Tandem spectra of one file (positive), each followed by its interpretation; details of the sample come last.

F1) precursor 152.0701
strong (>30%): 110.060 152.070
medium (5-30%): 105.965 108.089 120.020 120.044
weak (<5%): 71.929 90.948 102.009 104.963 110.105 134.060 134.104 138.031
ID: Ion C8H10NO2+, likely [M+H]+ of C8H9NO2; structure open. (p = 0.92).
Possible structures for C8H9NO2 [M+H]+ (probability): Acetaminophen, CC(=O)Nc1ccc(O)cc1 (0.28) | 3-Acetamidophenol, CC(=O)Nc1cccc(O)c1 (0.07) | not listed (0.65)
Peak formulas, by exact mass: m/z 110.060 C6H8NO+ loss of C2H2O | m/z 120.020 C7H4O2+• | m/z 120.044 C7H6NO+ loss of CH4O | m/z 134.060 C8H8NO+ loss of H2O | m/z 152.070 C8H10NO2+ precursor

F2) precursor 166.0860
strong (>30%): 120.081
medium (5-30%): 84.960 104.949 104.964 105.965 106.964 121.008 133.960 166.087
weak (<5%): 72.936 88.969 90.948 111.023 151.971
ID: Ion C9H12NO2+, likely [M+H]+ of C9H11NO2; structure open. (p = 0.90).
Possible structures (probability): Phenylalanine, NC(Cc1ccccc1)C(=O)O as [M+H]+ (0.14) | Cinnamic acid, O=C(O)C=Cc1ccccc1 as [M+NH4]+ (0.09) | not listed (0.77)
Peak formulas, by exact mass: m/z 120.081 C8H10N+ loss of CH2O2 | m/z 166.087 C9H12NO2+ precursor

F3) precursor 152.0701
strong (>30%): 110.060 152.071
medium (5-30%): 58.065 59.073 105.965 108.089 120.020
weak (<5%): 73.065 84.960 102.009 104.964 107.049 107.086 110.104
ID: Ion C8H10NO2+, likely [M+H]+ of C8H9NO2; structure open. (p = 0.95).
Possible structures for C8H9NO2 [M+H]+ (probability): Acetaminophen, CC(=O)Nc1ccc(O)cc1 (0.38) | 3-Acetamidophenol, CC(=O)Nc1cccc(O)c1 (0.27) | N-[(E)-2-(furan-3-yl)ethenyl]acetamide, CC(=O)NC=Cc1ccoc1 (0.12) | not listed (0.23)
Peak formulas, by exact mass: m/z 110.060 C6H8NO+ loss of C2H2O | m/z 152.071 C8H10NO2+ precursor

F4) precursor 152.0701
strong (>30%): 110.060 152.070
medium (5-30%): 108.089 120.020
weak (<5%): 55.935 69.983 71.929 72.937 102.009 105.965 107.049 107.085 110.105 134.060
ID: Ion C8H10NO2+, likely [M+H]+ of C8H9NO2; structure open. (p = 0.93).
Possible structures for C8H9NO2 [M+H]+ (probability): Acetaminophen, CC(=O)Nc1ccc(O)cc1 (0.28) | not listed (0.72)
Peak formulas, by exact mass: m/z 110.060 C6H8NO+ loss of C2H2O | m/z 120.020 C7H4O2+• | m/z 134.060 C8H8NO+ loss of H2O | m/z 152.070 C8H10NO2+ precursor

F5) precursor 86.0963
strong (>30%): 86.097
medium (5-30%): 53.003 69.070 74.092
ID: The ion is C5H12N+. (p = 1.00).
Peak formulas, by exact mass: m/z 69.070 C5H9+ loss of NH3 | m/z 86.097 C5H12N+ precursor

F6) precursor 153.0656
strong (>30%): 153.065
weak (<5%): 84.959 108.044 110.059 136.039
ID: Ion C7H9N2O2+, likely [M+H]+ of C7H8N2O2; structure open. (p = 0.98).
Possible structures for C7H8N2O2 [M+H]+ (probability): N1-Methyl-2-pyridone-5-carboxamide, Cn1cc(C(N)=O)ccc1=O (0.27) | 3-methyl-2-oxopyridine-1-carboxamide, Cc1cccn(C(N)=O)c1=O (0.05) | not listed (0.68)
Peak formulas, by exact mass: m/z 108.044 C6H6NO+ loss of CH3NO | m/z 110.059 C6H8NO+ loss of HNCO | m/z 136.039 C7H6NO2+ loss of NH3 | m/z 153.065 C7H9N2O2+ precursor

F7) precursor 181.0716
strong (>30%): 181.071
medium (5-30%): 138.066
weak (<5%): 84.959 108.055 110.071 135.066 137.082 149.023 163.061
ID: [M+H]+, C7H8N4O2, Cn1cnc2c1c(=O)[nH]c(=O)n2C, Theobromine [level 2]. Compound class: Organoheterocyclic compounds / Imidazopyrimidines.
Peak formulas, by exact mass: m/z 108.055 C5H6N3+ loss of C2H3NO2 | m/z 110.071 C5H8N3+ loss of C2HNO2 | m/z 137.082 C6H9N4+ loss of CO2 | m/z 138.066 C6H8N3O+ loss of HNCO | m/z 163.061 C7H7N4O+ loss of H2O | m/z 181.071 C7H9N4O2+ precursor

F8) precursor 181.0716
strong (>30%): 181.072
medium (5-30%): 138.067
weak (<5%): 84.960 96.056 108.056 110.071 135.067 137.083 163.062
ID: C7H8N4O2, seen as [M+H]+. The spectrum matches Theobromine, Cn1cnc2c1c(=O)[nH]c(=O)n2C (MSI level 2).
Peak formulas, by exact mass: m/z 96.056 C4H6N3+ loss of C3H3NO2 | m/z 108.056 C5H6N3+ loss of C2H3NO2 | m/z 110.071 C5H8N3+ loss of C2HNO2 | m/z 135.067 C6H7N4+ loss of CH2O2 | m/z 137.083 C6H9N4+ loss of CO2 | m/z 138.067 C6H8N3O+ loss of HNCO | m/z 163.062 C7H7N4O+ loss of H2O | m/z 181.072 C7H9N4O2+ precursor

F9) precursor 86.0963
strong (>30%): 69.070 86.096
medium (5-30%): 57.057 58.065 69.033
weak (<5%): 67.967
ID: The ion is C5H12N+. (p = 1.00).
Peak formulas, by exact mass: m/z 58.065 C3H8N+ loss of C2H4 | m/z 69.070 C5H9+ loss of NH3 | m/z 86.096 C5H12N+ precursor

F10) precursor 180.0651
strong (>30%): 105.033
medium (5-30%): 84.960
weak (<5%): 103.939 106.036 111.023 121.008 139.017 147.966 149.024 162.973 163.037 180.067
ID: The ion is C9H10NO3+. Class: Benzene and substituted derivatives. (p = 1.00).
Peak formulas, by exact mass: m/z 105.033 C7H5O+ loss of C2H5NO2 | m/z 180.067 C9H10NO3+ precursor

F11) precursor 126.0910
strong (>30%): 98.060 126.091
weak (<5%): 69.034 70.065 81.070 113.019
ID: The ion is C7H12NO+. (p = 1.00).
Possible structures (probability): 1-(3-hydroxypropyl)pyrrolidin-2-one, O=C1CCCN1CCCO as [M+H-H2O]+ (0.18) | 1-prop-2-enylpyrrolidin-2-one, C=CCN1CCCC1=O as [M+H]+ (0.03) | not listed (0.79)
Peak formulas, by exact mass: m/z 70.065 C4H8N+ loss of C3H4O | m/z 98.060 C5H8NO+ loss of C2H4 | m/z 126.091 C7H12NO+ precursor

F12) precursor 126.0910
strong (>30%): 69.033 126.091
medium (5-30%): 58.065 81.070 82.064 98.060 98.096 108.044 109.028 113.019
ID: The ion is C7H12NO+. (p = 1.00).
Peak formulas, by exact mass: m/z 58.065 C3H8N+ loss of C4H4O | m/z 69.033 C4H5O+ loss of C3H7N | m/z 81.070 C6H9+ loss of CH3NO | m/z 82.064 C5H8N+ loss of C2H4O | m/z 98.060 C5H8NO+ loss of C2H4 | m/z 98.096 C6H12N+ loss of CO | m/z 126.091 C7H12NO+ precursor

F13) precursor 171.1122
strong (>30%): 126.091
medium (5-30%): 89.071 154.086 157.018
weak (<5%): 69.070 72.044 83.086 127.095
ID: The ion is C8H15N2O2+. (p = 1.00).
Peak formulas, by exact mass: m/z 72.044 C3H6NO+ loss of C5H9NO | m/z 89.071 C3H9N2O+ loss of C5H6O | m/z 126.091 C7H12NO+ loss of CH3NO | m/z 154.086 C8H12NO2+ loss of NH3

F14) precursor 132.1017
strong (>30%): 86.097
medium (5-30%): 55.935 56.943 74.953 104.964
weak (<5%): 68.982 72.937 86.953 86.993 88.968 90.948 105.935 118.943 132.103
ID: Ion C6H14NO2+, likely [M+H]+ of C6H13NO2; structure open. Class: Carboxylic acids and derivatives. (p = 0.92).
Possible structures for C6H13NO2 [M+H]+ (probability): Leucine, CC(C)CC(N)C(=O)O (0.23) | Norleucine, CCCCC(N)C(=O)O (0.11) | not listed (0.66)
Peak formulas, by exact mass: m/z 86.097 C5H12N+ loss of CH2O2 | m/z 132.103 C6H14NO2+ precursor

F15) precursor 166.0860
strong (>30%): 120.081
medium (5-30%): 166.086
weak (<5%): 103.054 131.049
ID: Neutral formula C9H11NO2 ([M+H]+); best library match Phenylalanine, SMILES NC(Cc1ccccc1)C(=O)O. (Organic acids and derivatives / Carboxylic acids and derivatives).
Peak formulas, by exact mass: m/z 103.054 C8H7+ loss of CH5NO2 | m/z 120.081 C8H10N+ loss of CH2O2 | m/z 131.049 C9H7O+ loss of H2O + NH3 | m/z 166.086 C9H12NO2+ precursor

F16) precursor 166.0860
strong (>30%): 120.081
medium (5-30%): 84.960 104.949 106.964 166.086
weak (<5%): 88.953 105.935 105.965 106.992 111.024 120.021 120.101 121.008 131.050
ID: The ion is C9H12NO2+. (p = 1.00).
Possible structures (probability): Cinnamic acid, O=C(O)C=Cc1ccccc1 as [M+NH4]+ (0.29) | Phenylalanine, NC(Cc1ccccc1)C(=O)O as [M+H]+ (0.14) | not listed (0.57)
Peak formulas, by exact mass: m/z 120.081 C8H10N+ loss of CH2O2 | m/z 166.086 C9H12NO2+ precursor

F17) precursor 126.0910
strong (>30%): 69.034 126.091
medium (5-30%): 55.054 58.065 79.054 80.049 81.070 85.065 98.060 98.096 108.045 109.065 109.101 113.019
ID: The ion is C7H12NO+. (p = 1.00).
Peak formulas, by exact mass: m/z 55.054 C4H7+ loss of C3H5NO | m/z 58.065 C3H8N+ loss of C4H4O | m/z 69.034 C4H5O+ loss of C3H7N | m/z 79.054 C6H7+ loss of CH5NO | m/z 80.049 C5H6N+ loss of C2H6O | m/z 81.070 C6H9+ loss of CH3NO | m/z 85.065 C5H9O+ loss of C2H3N | m/z 98.060 C5H8NO+ loss of C2H4 | m/z 98.096 C6H12N+ loss of CO | m/z 109.065 C7H9O+ loss of NH3 | m/z 126.091 C7H12NO+ precursor

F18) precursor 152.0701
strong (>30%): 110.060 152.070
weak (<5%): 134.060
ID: Ion C8H10NO2+, likely [M+H]+ of C8H9NO2; structure open. (p = 0.95).
Possible structures for C8H9NO2 [M+H]+ (probability): Acetaminophen, CC(=O)Nc1ccc(O)cc1 (0.21) | not listed (0.79)
Peak formulas, by exact mass: m/z 110.060 C6H8NO+ loss of C2H2O | m/z 152.070 C8H10NO2+ precursor

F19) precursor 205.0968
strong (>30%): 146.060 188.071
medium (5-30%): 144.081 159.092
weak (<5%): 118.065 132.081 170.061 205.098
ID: Putatively Tryptophan (C11H12N2O2, [M+H]+): NC(Cc1c[nH]c2ccccc12)C(=O)O The isomer O=C(O)CNCc1c[nH]c2ccccc12 fits about as well. (Organoheterocyclic compounds > Indoles and derivatives).
Peak formulas, by exact mass: m/z 118.065 C8H8N+ loss of C3H5NO2 | m/z 132.081 C9H10N+ loss of C2H3NO2 | m/z 144.081 C10H10N+ loss of CH3NO2 | m/z 146.060 C9H8NO+ loss of C2H5NO | m/z 159.092 C10H11N2+ loss of CH2O2 | m/z 170.061 C11H8NO+ loss of H2O + NH3 | m/z 188.071 C11H10NO2+ loss of NH3 | m/z 205.098 C11H13N2O2+ precursor

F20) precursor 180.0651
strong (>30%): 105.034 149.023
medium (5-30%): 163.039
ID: The ion is C9H10NO3+. Class: Benzene and substituted derivatives. (p = 1.00).
Peak formulas, by exact mass: m/z 105.034 C7H5O+ loss of C2H5NO2 | m/z 149.023 C8H5O3+ loss of CH5N | m/z 163.039 C9H7O3+ loss of NH3
